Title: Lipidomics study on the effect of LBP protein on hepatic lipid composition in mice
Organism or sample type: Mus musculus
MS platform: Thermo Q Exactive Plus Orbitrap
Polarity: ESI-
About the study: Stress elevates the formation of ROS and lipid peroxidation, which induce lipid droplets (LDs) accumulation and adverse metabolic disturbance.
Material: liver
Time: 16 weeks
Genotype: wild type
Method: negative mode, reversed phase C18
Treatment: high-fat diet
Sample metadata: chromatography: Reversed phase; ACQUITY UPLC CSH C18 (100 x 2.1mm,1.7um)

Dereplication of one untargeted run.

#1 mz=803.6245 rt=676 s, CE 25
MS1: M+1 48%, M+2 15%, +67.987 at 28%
168.041 14 C4H11NO4P-
743.603 100 C42H84N2O6P- (loss of C2H4O2)
Interpretation: [M+HCOO]- of SM 38:1;O2, C43H87N2O6P (rule-based lipid annotation).

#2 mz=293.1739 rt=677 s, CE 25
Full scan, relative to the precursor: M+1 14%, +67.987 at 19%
89.023 5 C3H5O3-
157.011 4
220.144 21 C14H20O2-•
221.128 5
221.153 86 C14H21O2- (loss of C3H4O2)
236.104 100 C13H16O4-•
249.184 5 C16H25O2- (loss of CO2)
293.175 41 precursor
Interpretation: Ion formula C17H25O4-; adduct and structure open.

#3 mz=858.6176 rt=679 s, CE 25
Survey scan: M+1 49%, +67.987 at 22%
110.919 5
144.871 4
281.212 4
281.247 100 C18H33O2-
281.280 8
300.825 4
309.278 82 C20H37O2-
534.353 8 C27H53NO7P-
798.597 56 C45H85NO8P- (loss of C2H4O2)
812.463 5
Interpretation: Head-group and chain ions give phosphatidylcholine: PC 18:1_20:1, C46H88NO8P, [M+HCOO]-. Chain lengths come from the fragments; sn-positions and double-bond positions are open.

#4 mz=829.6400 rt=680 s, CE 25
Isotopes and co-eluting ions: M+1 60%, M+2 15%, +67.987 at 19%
168.041 12 C4H11NO4P-
769.618 100 C44H86N2O6P- (loss of C2H4O2)
Interpretation: Lipid: SM 40:2;O2 (C45H89N2O6P, [M+HCOO]-). Only the total of carbons and double bonds is known.

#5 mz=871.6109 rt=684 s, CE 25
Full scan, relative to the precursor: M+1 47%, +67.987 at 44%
112.984 100 C2H2NaO4-
144.879 4
743.602 17 C42H84N2O6P- (loss of C3H5NaO4)
Interpretation: Ion formula C45H89N2NaO10P-; adduct and structure open. Another ion of the same compound would help confirm this.

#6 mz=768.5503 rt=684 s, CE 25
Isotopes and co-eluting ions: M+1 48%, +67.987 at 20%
227.277 4
283.262 35 C18H35O2-
305.246 100 C20H33O2-
480.307 7 C23H47NO7P-
768.551 23 precursor
Interpretation: Lipid: PE 18:0_20:3 (C43H80NO8P, [M-H]-).

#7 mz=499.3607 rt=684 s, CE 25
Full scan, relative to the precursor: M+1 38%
125.095 98 C8H13O-
187.096 54 C9H15O4-
243.122 57 C12H19O5-
255.231 100 C16H31O2-
261.133 43 C12H21O6-
265.052 9
392.245 7
499.362 61 precursor
Interpretation: Ion formula C28H51O7-; adduct and structure open. Likely class: Glycerolipids.

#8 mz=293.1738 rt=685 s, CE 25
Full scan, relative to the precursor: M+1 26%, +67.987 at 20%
89.023 5
126.904 5
157.010 5
193.158 7 C13H21O- (loss of C4H4O3)
220.144 18 C14H20O2-•
221.153 70 C14H21O2- (loss of C3H4O2)
236.104 100 C13H16O4-•
246.123 4
249.184 5 C16H25O2- (loss of CO2)
293.175 39 precursor
Interpretation: Ion C17H25O4-, likely [M-H]- of C17H26O4; structure open.
Chance of each structure for C17H26O4 [M-H]-: CC(C)(C)C1=CC(O)(CCC(=O)O)C=C(C(C)(C)C)C1=O (36%); CCOC(=O)C1=CC(O)(C(C)(C)C)C(=O)C(C(C)(C)C)=C1 (4%); (3,5-ditert-butyl-4-hydroxyphenyl) 3-hydroxypropanoate, CC(C)(C)c1cc(OC(=O)CCO)cc(C(C)(C)C)c1O (4%); not listed (56%)

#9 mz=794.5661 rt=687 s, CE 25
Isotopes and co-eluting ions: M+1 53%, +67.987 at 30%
279.230 4 C18H31O2-
283.262 35 C18H35O2-
331.262 100 C22H35O2-
480.307 6 C23H47NO7P-
794.562 22 precursor
Interpretation: Lipid: PE 18:0_22:4 (C45H82NO8P, [M-H]-). Chain lengths come from the fragments; sn-positions and double-bond positions are open.

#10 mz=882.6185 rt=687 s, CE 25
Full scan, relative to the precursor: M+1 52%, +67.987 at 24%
96.958 11
303.231 100 C20H31O2-
303.270 5
311.293 35 C20H39O2-
536.371 9
822.596 43 C47H85NO8P- (loss of C2H4O2)
Interpretation: PC 20:0_20:4, C48H88NO8P, [M+HCOO]-; phosphatidylcholine by its class-specific fragments. Double-bond positions are not determined.

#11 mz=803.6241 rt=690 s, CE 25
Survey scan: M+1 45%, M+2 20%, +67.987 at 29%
140.936 4
168.041 15 C4H11NO4P-
255.230 5 C16H31O2-
279.231 13 C18H31O2-
280.234 7
412.380 4
570.732 4
743.606 100
Interpretation: Fragments are those of a sphingomyelin. Mass fits SM 38:1;O2, C43H87N2O6P, as [M+HCOO]-. Only the total of carbons and double bonds is known.

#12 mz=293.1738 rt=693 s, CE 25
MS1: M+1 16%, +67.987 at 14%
89.023 11
156.997 5
157.010 7
220.144 16 C14H20O2-•
221.153 75 C14H21O2- (loss of C3H4O2)
230.225 5
236.104 100 C13H16O4-•
293.175 43 precursor
Interpretation: Ion C17H25O4-, likely [M-H]- of C17H26O4; structure open.
Chance of each structure for C17H26O4 [M-H]-: CC(C)(C)C1=CC(O)(CCC(=O)O)C=C(C(C)(C)C)C1=O (36%); CCOC(=O)C1=CC(O)(C(C)(C)C)C(=O)C(C(C)(C)C)=C1 (4%); (3,5-ditert-butyl-4-hydroxyphenyl) 3-hydroxypropanoate, CC(C)(C)c1cc(OC(=O)CCO)cc(C(C)(C)C)c1O (4%); not listed (56%)

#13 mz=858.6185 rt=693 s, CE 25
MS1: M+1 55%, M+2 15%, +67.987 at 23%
279.231 100 C18H31O2-
307.262 10 C20H35O2-
311.293 35 C20H39O2-
536.370 5
798.597 49 C45H85NO8P- (loss of C2H4O2)
Interpretation: PC 18:2_20:0, C46H88NO8P, [M+HCOO]-; phosphatidylcholine by its class-specific fragments.

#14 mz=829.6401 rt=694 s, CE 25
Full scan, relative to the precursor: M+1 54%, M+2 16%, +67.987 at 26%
78.958 5 O3P-
168.041 13 C4H11NO4P-
769.618 100 C44H86N2O6P- (loss of C2H4O2)
Interpretation: sphingomyelin; SM 40:2;O2; C45H89N2O6P; [M+HCOO]-.

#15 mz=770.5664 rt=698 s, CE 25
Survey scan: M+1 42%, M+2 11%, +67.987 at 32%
281.246 41 C18H33O2-
309.278 100 C20H37O2-
478.292 5 C23H45NO7P-
770.565 25 precursor
Interpretation: Level 3: PE 18:1_20:1 | C43H82NO8P | [M-H]-.

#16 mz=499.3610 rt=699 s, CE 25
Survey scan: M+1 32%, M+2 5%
97.064 8
125.096 83 C8H13O-
158.977 18
174.954 11
187.096 49 C9H15O4-
226.964 14
227.165 10
227.189 14
243.121 45 C12H19O5-
250.895 9
255.231 100 C16H31O2-
261.132 51 C12H21O6-
294.886 18
499.363 42 precursor
Interpretation: Ion formula C28H51O7-; adduct and structure open. Likely class: Glycerolipids.

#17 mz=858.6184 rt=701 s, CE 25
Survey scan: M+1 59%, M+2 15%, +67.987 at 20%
193.775 5
231.273 5
279.231 100 C18H31O2-
281.249 6
283.264 10
307.262 16 C20H35O2-
311.293 32 C20H39O2-
536.371 5
798.595 52 C45H85NO8P- (loss of C2H4O2)
Interpretation: [M+HCOO]- of PC 18:2_20:0, C46H88NO8P (rule-based lipid annotation). Double-bond positions are not determined.

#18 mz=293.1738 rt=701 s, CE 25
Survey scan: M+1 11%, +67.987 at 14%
89.023 11 C3H5O3-
123.908 5
126.903 6
157.010 8
204.008 6
220.145 17 C14H20O2-•
221.153 77 C14H21O2- (loss of C3H4O2)
236.104 100 C13H16O4-•
293.175 56 precursor
Interpretation: Ion C17H25O4-, likely [M-H]- of C17H26O4; structure open.
Chance of each structure for C17H26O4 [M-H]-: CC(C)(C)C1=CC(O)(CCC(=O)O)C=C(C(C)(C)C)C1=O (36%); CCOC(=O)C1=CC(O)(C(C)(C)C)C(=O)C(C(C)(C)C)=C1 (4%); (3,5-ditert-butyl-4-hydroxyphenyl) 3-hydroxypropanoate, CC(C)(C)c1cc(OC(=O)CCO)cc(C(C)(C)C)c1O (4%); not listed (56%)

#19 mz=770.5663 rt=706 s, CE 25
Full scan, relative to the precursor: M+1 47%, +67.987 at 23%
279.231 13 C18H31O2-
281.246 15 C18H33O2-
283.262 30 C18H35O2-
307.262 100 C20H35O2-
309.277 27 C20H37O2-
770.568 30 precursor
Interpretation: phosphatidylethanolamine; PE 38:2; C43H82NO8P; [M-H]-. Sum composition; the individual chains are not resolved.

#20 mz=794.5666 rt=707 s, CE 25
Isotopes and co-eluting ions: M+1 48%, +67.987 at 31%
110.929 4
140.010 4 C2H7NO4P-
259.242 6 C19H31-
303.230 100 C20H31O2-
311.294 46
508.339 8 C25H51NO7P-
794.564 29 precursor
Interpretation: Fragments are those of a phosphatidylethanolamine. Mass fits PE 20:0_20:4, C45H82NO8P, as [M-H]-.

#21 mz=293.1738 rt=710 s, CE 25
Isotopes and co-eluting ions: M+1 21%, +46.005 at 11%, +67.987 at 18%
89.022 7
126.903 5
142.828 5
157.009 12
220.145 24 C14H20O2-•
221.153 78 C14H21O2- (loss of C3H4O2)
236.103 100 C13H16O4-•
282.316 5
293.174 42 precursor
Interpretation: Ion C17H25O4-, likely [M-H]- of C17H26O4; structure open.
Chance of each structure for C17H26O4 [M-H]-: CC(C)(C)C1=CC(O)(CCC(=O)O)C=C(C(C)(C)C)C1=O (36%); CCOC(=O)C1=CC(O)(C(C)(C)C)C(=O)C(C(C)(C)C)=C1 (4%); (3,5-ditert-butyl-4-hydroxyphenyl) 3-hydroxypropanoate, CC(C)(C)c1cc(OC(=O)CCO)cc(C(C)(C)C)c1O (4%); not listed (56%)

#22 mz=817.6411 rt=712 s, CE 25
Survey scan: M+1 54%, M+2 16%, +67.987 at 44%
168.041 13 C4H11NO4P-
757.618 100 C43H86N2O6P- (loss of C2H4O2)
Interpretation: [M+HCOO]- of SM 39:1;O2, C44H89N2O6P.

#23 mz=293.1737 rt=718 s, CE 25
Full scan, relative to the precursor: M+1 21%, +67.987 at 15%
89.023 8
110.930 4
126.903 5
141.144 5
157.010 9
220.145 17 C14H20O2-•
221.152 64 C14H21O2- (loss of C3H4O2)
230.052 5
236.104 100 C13H16O4-•
241.117 5
293.175 41 precursor
Interpretation: Ion C17H25O4-, likely [M-H]- of C17H26O4; structure open.
Chance of each structure for C17H26O4 [M-H]-: CC(C)(C)C1=CC(O)(CCC(=O)O)C=C(C(C)(C)C)C1=O (36%); CCOC(=O)C1=CC(O)(C(C)(C)C)C(=O)C(C(C)(C)C)=C1 (4%); (3,5-ditert-butyl-4-hydroxyphenyl) 3-hydroxypropanoate, CC(C)(C)c1cc(OC(=O)CCO)cc(C(C)(C)C)c1O (4%); not listed (56%)

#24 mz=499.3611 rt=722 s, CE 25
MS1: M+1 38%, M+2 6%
125.095 79 C8H13O-
129.120 5
158.977 10
174.955 7
187.096 45 C9H15O4-
226.964 11
243.122 46 C12H19O5-
255.231 100 C16H31O2-
261.132 55 C12H21O6-
294.885 16
341.152 6
371.865 6
499.362 51 precursor
Interpretation: Ion formula C28H51O7-; adduct and structure open. Likely class: Glycerolipids.

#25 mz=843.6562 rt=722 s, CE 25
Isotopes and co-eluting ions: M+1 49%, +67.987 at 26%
78.957 5
168.041 13 C4H11NO4P-
783.634 100 C45H88N2O6P- (loss of C2H4O2)
Interpretation: Lipid: SM 41:2;O2 (C46H91N2O6P, [M+HCOO]-).

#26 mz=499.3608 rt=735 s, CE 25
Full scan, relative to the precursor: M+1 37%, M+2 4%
120.050 6
125.095 85 C8H13O-
158.976 8
168.041 5
174.955 6
187.096 50 C9H15O4-
226.964 13
243.122 46 C12H19O5-
255.231 100 C16H31O2-
261.133 45 C12H21O6-
294.885 26
328.949 6
499.363 48 precursor
Interpretation: Ion formula C28H51O7-; adduct and structure open. Likely class: Glycerolipids.

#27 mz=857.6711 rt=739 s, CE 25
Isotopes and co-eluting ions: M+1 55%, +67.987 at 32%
168.042 14 C4H11NO4P-
797.649 100 C46H90N2O6P- (loss of C2H4O2)
Interpretation: [M+HCOO]- of SM 42:2;O2, C47H93N2O6P (rule-based lipid annotation). Only the total of carbons and double bonds is known.

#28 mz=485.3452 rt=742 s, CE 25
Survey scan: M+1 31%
83.048 15
110.841 13
110.930 17
111.080 72 C7H11O-
129.128 15 C8H17O-
134.171 14
173.080 33 C8H13O4-
204.768 14
229.106 49 C11H17O5-
247.116 54 C11H19O6-
255.232 100 C16H31O2-
280.912 17
453.670 14
485.344 40 precursor
Interpretation: Ion formula C27H49O7-; adduct and structure open. Likely class: Glycerolipids.

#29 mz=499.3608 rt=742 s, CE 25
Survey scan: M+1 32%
97.064 6
125.095 95 C8H13O-
130.153 5
158.976 9
169.085 5 C9H13O3-
187.096 56 C9H15O4-
226.965 11
243.122 47 C12H19O5-
244.132 6
245.814 5
255.231 100 C16H31O2-
261.132 53 C12H21O6-
294.885 10
499.361 53 precursor
Interpretation: Ion formula C28H51O7-; adduct and structure open. Likely class: Glycerolipids.

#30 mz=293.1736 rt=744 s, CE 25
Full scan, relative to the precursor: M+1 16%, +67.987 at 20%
78.994 4
157.011 5
193.158 4 C13H21O- (loss of C4H4O3)
220.144 17 C14H20O2-•
221.152 74 C14H21O2- (loss of C3H4O2)
236.103 100 C13H16O4-•
293.175 39 precursor
Interpretation: Ion C17H25O4-, likely [M-H]- of C17H26O4; structure open.
Chance of each structure for C17H26O4 [M-H]-: CC(C)(C)C1=CC(O)(CCC(=O)O)C=C(C(C)(C)C)C1=O (36%); CCOC(=O)C1=CC(O)(C(C)(C)C)C(=O)C(C(C)(C)C)=C1 (4%); (3,5-ditert-butyl-4-hydroxyphenyl) 3-hydroxypropanoate, CC(C)(C)c1cc(OC(=O)CCO)cc(C(C)(C)C)c1O (4%); not listed (56%)

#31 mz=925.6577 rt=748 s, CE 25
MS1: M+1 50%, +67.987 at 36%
112.984 100 C2H2NaO4-
797.646 17
Interpretation: Ion formula C49H95N2NaO10P-; adduct and structure open. Another ion of the same compound would help confirm this.

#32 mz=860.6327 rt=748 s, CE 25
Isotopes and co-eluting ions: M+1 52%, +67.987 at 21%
78.957 7
168.026 5
168.040 20
281.246 100 C18H33O2-
281.279 7
283.264 5
309.278 22 C20H37O2-
311.292 31 C20H39O2-
434.832 4
536.377 6
798.642 8
799.657 42
800.639 85
Interpretation: [M+HCOO]- of PC 38:1, C46H90NO8P.

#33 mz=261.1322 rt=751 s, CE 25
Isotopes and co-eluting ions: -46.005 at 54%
125.095 37
187.096 100 C9H15O4- (loss of C3H6O2)
261.133 44 precursor
Interpretation: Ion formula C12H21O6-; adduct and structure open.
